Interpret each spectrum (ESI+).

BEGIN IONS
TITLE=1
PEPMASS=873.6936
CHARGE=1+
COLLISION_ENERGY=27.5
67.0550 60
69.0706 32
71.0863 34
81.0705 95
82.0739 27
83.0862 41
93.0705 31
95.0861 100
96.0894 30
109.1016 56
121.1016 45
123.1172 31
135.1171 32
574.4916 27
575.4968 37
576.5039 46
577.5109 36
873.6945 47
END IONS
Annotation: Ion formula probably C55H94NaO6+. Retention 1135 s.
Assigned peaks: 67.0550 C5H7+ | 69.0706 C5H9+ | 71.0863 C5H11+ | 81.0705 C6H9+ | 83.0862 C6H11+ | 93.0705 C7H9+ | 95.0861 C7H11+ | 109.1016 C8H13+ | 873.6945 C55H94NaO6+ precursor

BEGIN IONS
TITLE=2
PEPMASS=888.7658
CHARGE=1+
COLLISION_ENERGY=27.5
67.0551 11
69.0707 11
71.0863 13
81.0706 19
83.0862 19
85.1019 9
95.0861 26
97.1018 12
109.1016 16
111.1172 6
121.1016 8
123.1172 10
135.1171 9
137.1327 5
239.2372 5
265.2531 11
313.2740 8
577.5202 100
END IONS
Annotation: Ion C55H102NO7+, likely [M+NH4]+ of C55H98O7; structure open. Likely class: Glycerolipids. Retention 1137 s.
Assigned peaks: 67.0551 C5H7+ | 69.0707 C5H9+ | 71.0863 C5H11+ | 81.0706 C6H9+ | 83.0862 C6H11+ | 85.1019 C6H13+ | 95.0861 C7H11+ | 97.1018 C7H13+ | 109.1016 C8H13+ | 111.1172 C8H15+ | 137.1327 C10H17+ | 239.2372 C16H31O+ | 265.2531 C18H33O+ | 577.5202 C37H69O4+

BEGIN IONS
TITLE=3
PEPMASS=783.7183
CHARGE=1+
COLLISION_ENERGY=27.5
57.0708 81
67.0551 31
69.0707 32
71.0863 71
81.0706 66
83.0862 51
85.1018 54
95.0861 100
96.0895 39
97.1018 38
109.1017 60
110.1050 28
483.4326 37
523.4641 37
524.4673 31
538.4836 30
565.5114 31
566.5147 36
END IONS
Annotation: Composition C47H95N2O6+; not identified further. Another ion of the same compound would help confirm this. Retention 1139 s.
Assigned peaks: 57.0708 C4H9+ | 67.0551 C5H7+ | 69.0707 C5H9+ | 71.0863 C5H11+ | 81.0706 C6H9+ | 83.0862 C6H11+ | 85.1018 C6H13+ | 95.0861 C7H11+ | 97.1018 C7H13+ | 109.1017 C8H13+ | 538.4836 C33H64NO4+

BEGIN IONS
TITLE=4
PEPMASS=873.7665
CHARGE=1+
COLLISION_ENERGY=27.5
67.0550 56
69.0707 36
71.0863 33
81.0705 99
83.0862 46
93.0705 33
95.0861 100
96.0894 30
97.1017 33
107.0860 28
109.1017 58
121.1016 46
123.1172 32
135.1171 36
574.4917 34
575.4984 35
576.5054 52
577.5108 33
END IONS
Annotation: Composition C54H101N2O6+; not identified further. Another ion of the same compound would help confirm this. Retention 1142 s.
Assigned peaks: 67.0550 C5H7+ | 69.0707 C5H9+ | 71.0863 C5H11+ | 81.0705 C6H9+ | 83.0862 C6H11+ | 93.0705 C7H9+ | 95.0861 C7H11+ | 97.1017 C7H13+ | 107.0860 C8H11+ | 109.1017 C8H13+ | 577.5108 C36H67NO4+•

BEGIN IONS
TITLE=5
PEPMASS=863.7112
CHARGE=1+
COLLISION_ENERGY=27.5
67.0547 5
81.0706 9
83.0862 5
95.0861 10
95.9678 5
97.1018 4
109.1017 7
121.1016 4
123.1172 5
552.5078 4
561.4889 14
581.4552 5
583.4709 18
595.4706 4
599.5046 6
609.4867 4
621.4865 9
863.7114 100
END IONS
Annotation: Ion C54H96NaO6+, likely [M+Na]+ of C54H96O6; structure open. Likely class: Glycerolipids. Retention 1145 s.
Assigned peaks: 67.0547 C5H7+ | 81.0706 C6H9+ | 83.0862 C6H11+ | 95.0861 C7H11+ | 97.1018 C7H13+ | 109.1017 C8H13+ | 581.4552 C36H62NaO4+ | 583.4709 C36H64NaO4+ | 595.4706 C37H64NaO4+ | 609.4867 C38H66NaO4+ | 621.4865 C39H66NaO4+ | 863.7114 C54H96NaO6+ precursor

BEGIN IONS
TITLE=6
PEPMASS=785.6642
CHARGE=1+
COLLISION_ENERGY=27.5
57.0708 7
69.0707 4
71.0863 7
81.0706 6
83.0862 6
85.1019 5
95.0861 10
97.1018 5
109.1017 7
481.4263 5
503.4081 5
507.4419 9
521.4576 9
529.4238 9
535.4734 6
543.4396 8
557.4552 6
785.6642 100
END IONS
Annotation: Ion formula probably C48H90NaO6+. Retention 1147 s.
Assigned peaks: 57.0708 C4H9+ | 69.0707 C5H9+ | 71.0863 C5H11+ | 81.0706 C6H9+ | 83.0862 C6H11+ | 85.1019 C6H13+ | 95.0861 C7H11+ | 97.1018 C7H13+ | 109.1017 C8H13+ | 503.4081 C30H56NaO4+ | 529.4238 C32H58NaO4+ | 543.4396 C33H60NaO4+ | 557.4552 C34H62NaO4+ | 785.6642 C48H90NaO6+ precursor

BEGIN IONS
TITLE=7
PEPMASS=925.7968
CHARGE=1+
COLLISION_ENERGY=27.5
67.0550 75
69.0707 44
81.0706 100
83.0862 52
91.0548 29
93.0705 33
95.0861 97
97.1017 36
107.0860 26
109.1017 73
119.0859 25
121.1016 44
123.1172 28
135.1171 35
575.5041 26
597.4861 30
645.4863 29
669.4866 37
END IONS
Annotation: Composition C58H105N2O6+; not identified further. Another ion of the same compound would help confirm this. Retention 1148 s.
Assigned peaks: 67.0550 C5H7+ | 69.0707 C5H9+ | 81.0706 C6H9+ | 83.0862 C6H11+ | 91.0548 C7H7+ | 93.0705 C7H9+ | 95.0861 C7H11+ | 97.1017 C7H13+ | 107.0860 C8H11+ | 109.1017 C8H13+ | 119.0859 C9H11+ | 597.4861 C34H65N2O6+ | 645.4863 C38H65N2O6+

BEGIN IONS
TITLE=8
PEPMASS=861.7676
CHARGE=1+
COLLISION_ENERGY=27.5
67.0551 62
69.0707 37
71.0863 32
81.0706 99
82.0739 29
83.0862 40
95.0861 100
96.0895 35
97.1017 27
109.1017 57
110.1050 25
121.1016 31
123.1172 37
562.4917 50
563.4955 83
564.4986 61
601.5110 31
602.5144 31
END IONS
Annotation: Composition C53H101N2O6+; not identified further. Another ion of the same compound would help confirm this. Retention 1148 s.
Assigned peaks: 67.0551 C5H7+ | 69.0707 C5H9+ | 71.0863 C5H11+ | 81.0706 C6H9+ | 83.0862 C6H11+ | 95.0861 C7H11+ | 97.1017 C7H13+ | 109.1017 C8H13+ | 563.4955 C35H65NO4+• | 601.5110 C38H67NO4+•

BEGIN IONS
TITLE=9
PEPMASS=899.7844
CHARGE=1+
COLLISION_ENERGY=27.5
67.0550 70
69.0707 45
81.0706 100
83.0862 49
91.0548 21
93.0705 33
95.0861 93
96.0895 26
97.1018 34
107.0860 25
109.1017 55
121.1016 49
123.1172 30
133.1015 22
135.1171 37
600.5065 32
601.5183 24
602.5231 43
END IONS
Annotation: Composition C56H103N2O6+; not identified further. Another ion of the same compound would help confirm this. Retention 1149 s.
Assigned peaks: 67.0550 C5H7+ | 69.0707 C5H9+ | 81.0706 C6H9+ | 83.0862 C6H11+ | 91.0548 C7H7+ | 93.0705 C7H9+ | 95.0861 C7H11+ | 97.1018 C7H13+ | 107.0860 C8H11+ | 109.1017 C8H13+ | 133.1015 C10H13+ | 601.5183 C34H69N2O6+

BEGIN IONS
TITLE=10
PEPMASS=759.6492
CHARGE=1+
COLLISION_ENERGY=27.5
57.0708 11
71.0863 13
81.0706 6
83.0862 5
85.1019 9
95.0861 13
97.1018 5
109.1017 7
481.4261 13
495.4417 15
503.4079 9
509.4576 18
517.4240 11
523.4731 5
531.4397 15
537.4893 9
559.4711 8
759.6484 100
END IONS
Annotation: Ion formula probably C46H88NaO6+. Retention 1150 s.
Assigned peaks: 57.0708 C4H9+ | 71.0863 C5H11+ | 81.0706 C6H9+ | 83.0862 C6H11+ | 85.1019 C6H13+ | 95.0861 C7H11+ | 97.1018 C7H13+ | 109.1017 C8H13+ | 503.4079 C30H56NaO4+ | 517.4240 C31H58NaO4+ | 531.4397 C32H60NaO4+ | 559.4711 C34H64NaO4+ | 759.6484 C46H88NaO6+ precursor

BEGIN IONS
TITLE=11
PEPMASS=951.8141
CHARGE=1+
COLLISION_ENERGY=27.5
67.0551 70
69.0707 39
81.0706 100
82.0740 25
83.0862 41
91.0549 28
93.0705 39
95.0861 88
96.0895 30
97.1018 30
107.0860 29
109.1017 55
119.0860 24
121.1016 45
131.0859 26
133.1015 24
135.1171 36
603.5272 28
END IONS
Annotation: Composition C60H107N2O6+; not identified further. Another ion of the same compound would help confirm this. Retention 1153 s.
Assigned peaks: 67.0551 C5H7+ | 69.0707 C5H9+ | 81.0706 C6H9+ | 83.0862 C6H11+ | 91.0549 C7H7+ | 93.0705 C7H9+ | 95.0861 C7H11+ | 97.1018 C7H13+ | 107.0860 C8H11+ | 109.1017 C8H13+ | 119.0860 C9H11+ | 131.0859 C10H11+ | 133.1015 C10H13+ | 603.5272 C41H67N2O+

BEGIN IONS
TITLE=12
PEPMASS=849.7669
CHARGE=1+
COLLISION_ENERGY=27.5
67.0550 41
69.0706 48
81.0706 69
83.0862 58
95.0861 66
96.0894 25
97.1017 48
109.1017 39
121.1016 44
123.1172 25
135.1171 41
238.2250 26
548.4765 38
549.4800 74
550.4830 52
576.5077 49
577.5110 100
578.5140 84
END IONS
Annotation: Composition C52H101N2O6+; not identified further. Another ion of the same compound would help confirm this. Retention 1154 s.
Assigned peaks: 67.0550 C5H7+ | 69.0706 C5H9+ | 81.0706 C6H9+ | 83.0862 C6H11+ | 95.0861 C7H11+ | 97.1017 C7H13+ | 109.1017 C8H13+ | 549.4800 C34H63NO4+• | 577.5110 C36H67NO4+•

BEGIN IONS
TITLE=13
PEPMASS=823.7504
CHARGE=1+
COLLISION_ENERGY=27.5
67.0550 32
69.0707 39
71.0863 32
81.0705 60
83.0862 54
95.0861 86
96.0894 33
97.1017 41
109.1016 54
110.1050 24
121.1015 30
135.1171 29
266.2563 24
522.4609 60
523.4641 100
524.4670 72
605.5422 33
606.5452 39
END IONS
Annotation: Composition C50H99N2O6+; not identified further. Another ion of the same compound would help confirm this. Retention 1158 s.
Assigned peaks: 67.0550 C5H7+ | 69.0707 C5H9+ | 71.0863 C5H11+ | 81.0705 C6H9+ | 83.0862 C6H11+ | 95.0861 C7H11+ | 97.1017 C7H13+ | 109.1016 C8H13+ | 605.5422 C38H71NO4+•

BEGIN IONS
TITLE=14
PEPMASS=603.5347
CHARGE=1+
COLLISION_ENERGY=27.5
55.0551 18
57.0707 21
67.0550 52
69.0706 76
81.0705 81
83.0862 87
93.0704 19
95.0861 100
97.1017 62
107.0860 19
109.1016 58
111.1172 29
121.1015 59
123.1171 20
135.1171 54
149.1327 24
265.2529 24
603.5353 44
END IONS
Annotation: Ion C39H71O4+, likely [M+H-H2O]+ of C39H72O5; structure open. Likely class: Glycerolipids. Retention 1161 s.
Assigned peaks: 55.0551 C4H7+ | 57.0707 C4H9+ | 67.0550 C5H7+ | 69.0706 C5H9+ | 81.0705 C6H9+ | 83.0862 C6H11+ | 93.0704 C7H9+ | 95.0861 C7H11+ | 97.1017 C7H13+ | 107.0860 C8H11+ | 109.1016 C8H13+ | 111.1172 C8H15+ | 149.1327 C11H17+ | 603.5353 C39H71O4+ precursor

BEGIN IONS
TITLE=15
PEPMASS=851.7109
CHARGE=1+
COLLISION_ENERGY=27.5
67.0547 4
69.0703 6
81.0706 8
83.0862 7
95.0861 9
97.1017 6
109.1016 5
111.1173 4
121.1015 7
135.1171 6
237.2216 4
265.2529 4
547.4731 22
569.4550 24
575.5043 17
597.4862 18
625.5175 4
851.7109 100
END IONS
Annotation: Ion C53H96NaO6+, likely [M+Na]+ of C53H96O6; structure open. Likely class: Glycerolipids. Retention 1162 s.
Assigned peaks: 67.0547 C5H7+ | 69.0703 C5H9+ | 81.0706 C6H9+ | 83.0862 C6H11+ | 95.0861 C7H11+ | 97.1017 C7H13+ | 109.1016 C8H13+ | 111.1173 C8H15+ | 237.2216 C16H29O+ | 265.2529 C18H33O+ | 569.4550 C35H62NaO4+ | 597.4862 C37H66NaO4+ | 625.5175 C39H70NaO4+ | 851.7109 C53H96NaO6+ precursor

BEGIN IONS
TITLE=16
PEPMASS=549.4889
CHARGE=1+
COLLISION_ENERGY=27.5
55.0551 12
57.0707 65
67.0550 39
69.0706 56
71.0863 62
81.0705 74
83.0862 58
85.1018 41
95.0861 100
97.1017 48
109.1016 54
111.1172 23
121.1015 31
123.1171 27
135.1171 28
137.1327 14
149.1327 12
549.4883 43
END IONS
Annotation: Composition C35H65O4+; not identified further. Likely class: Glycerolipids. Retention 1168 s.
Assigned peaks: 55.0551 C4H7+ | 57.0707 C4H9+ | 67.0550 C5H7+ | 69.0706 C5H9+ | 71.0863 C5H11+ | 81.0705 C6H9+ | 83.0862 C6H11+ | 85.1018 C6H13+ | 95.0861 C7H11+ | 97.1017 C7H13+ | 109.1016 C8H13+ | 111.1172 C8H15+ | 137.1327 C10H17+ | 149.1327 C11H17+ | 549.4883 C35H65O4+ precursor

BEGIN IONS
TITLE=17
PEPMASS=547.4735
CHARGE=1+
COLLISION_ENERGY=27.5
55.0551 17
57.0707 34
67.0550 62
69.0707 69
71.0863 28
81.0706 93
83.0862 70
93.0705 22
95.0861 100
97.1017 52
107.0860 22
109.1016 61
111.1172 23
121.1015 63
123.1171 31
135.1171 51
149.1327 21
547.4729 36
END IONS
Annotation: Composition C35H63O4+; not identified further. Likely class: Glycerolipids. Retention 1168 s.
Assigned peaks: 55.0551 C4H7+ | 57.0707 C4H9+ | 67.0550 C5H7+ | 69.0707 C5H9+ | 71.0863 C5H11+ | 81.0706 C6H9+ | 83.0862 C6H11+ | 93.0705 C7H9+ | 95.0861 C7H11+ | 97.1017 C7H13+ | 107.0860 C8H11+ | 109.1016 C8H13+ | 111.1172 C8H15+ | 149.1327 C11H17+ | 547.4729 C35H63O4+ precursor

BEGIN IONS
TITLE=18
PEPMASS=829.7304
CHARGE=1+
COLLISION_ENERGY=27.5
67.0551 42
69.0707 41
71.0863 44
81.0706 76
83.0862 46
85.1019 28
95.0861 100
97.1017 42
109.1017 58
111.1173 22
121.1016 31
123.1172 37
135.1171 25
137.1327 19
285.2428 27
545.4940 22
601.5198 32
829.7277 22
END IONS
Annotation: Ion formula probably C53H97O6+. Retention 1170 s.
Assigned peaks: 67.0551 C5H7+ | 69.0707 C5H9+ | 71.0863 C5H11+ | 81.0706 C6H9+ | 83.0862 C6H11+ | 85.1019 C6H13+ | 95.0861 C7H11+ | 97.1017 C7H13+ | 109.1017 C8H13+ | 111.1173 C8H15+ | 137.1327 C10H17+ | 285.2428 C17H33O3+ | 545.4940 C36H65O3+ | 601.5198 C39H69O4+ | 829.7277 C53H97O6+ precursor

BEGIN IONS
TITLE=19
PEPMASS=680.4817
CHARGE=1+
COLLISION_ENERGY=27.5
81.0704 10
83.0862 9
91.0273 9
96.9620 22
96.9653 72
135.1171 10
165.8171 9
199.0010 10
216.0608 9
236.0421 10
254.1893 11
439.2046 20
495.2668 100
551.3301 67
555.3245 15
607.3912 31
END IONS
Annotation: Composition C42H67NO4P+; not identified further. Another ion of the same compound would help confirm this. Retention 1172 s.
Assigned peaks: 81.0704 C6H9+ | 83.0862 C6H11+ | 254.1893 C11H29NO3P+ | 439.2046 C26H32O4P+ | 495.2668 C30H40O4P+ loss of C12H27N | 551.3301 C34H48O4P+ loss of C8H19N

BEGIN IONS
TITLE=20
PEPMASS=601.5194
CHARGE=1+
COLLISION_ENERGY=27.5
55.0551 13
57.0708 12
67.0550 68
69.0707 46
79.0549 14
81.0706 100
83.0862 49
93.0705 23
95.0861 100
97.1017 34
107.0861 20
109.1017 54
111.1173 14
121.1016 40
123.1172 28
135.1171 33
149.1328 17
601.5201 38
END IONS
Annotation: Ion C39H69O4+, likely [M+H-H2O]+ of C39H70O5; structure open. Likely class: Glycerolipids. Retention 1176 s.
Assigned peaks: 55.0551 C4H7+ | 57.0708 C4H9+ | 67.0550 C5H7+ | 69.0707 C5H9+ | 79.0549 C6H7+ | 81.0706 C6H9+ | 83.0862 C6H11+ | 93.0705 C7H9+ | 95.0861 C7H11+ | 97.1017 C7H13+ | 107.0861 C8H11+ | 109.1017 C8H13+ | 111.1173 C8H15+ | 149.1328 C11H17+ | 601.5201 C39H69O4+ precursor

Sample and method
Source: Homo sapiens
MS platform: Thermo Q Exactive Orbitrap
Clinical group: healthy
Material: adipose tissue
Extract: hexane phase (neutral lipids)
Sample: extraction phase: HEX; chromatography: Reversed phase; Thermo Accucore C18 (150 x 2.1mm,2.6um); sample source: Abdominal WAT
Study: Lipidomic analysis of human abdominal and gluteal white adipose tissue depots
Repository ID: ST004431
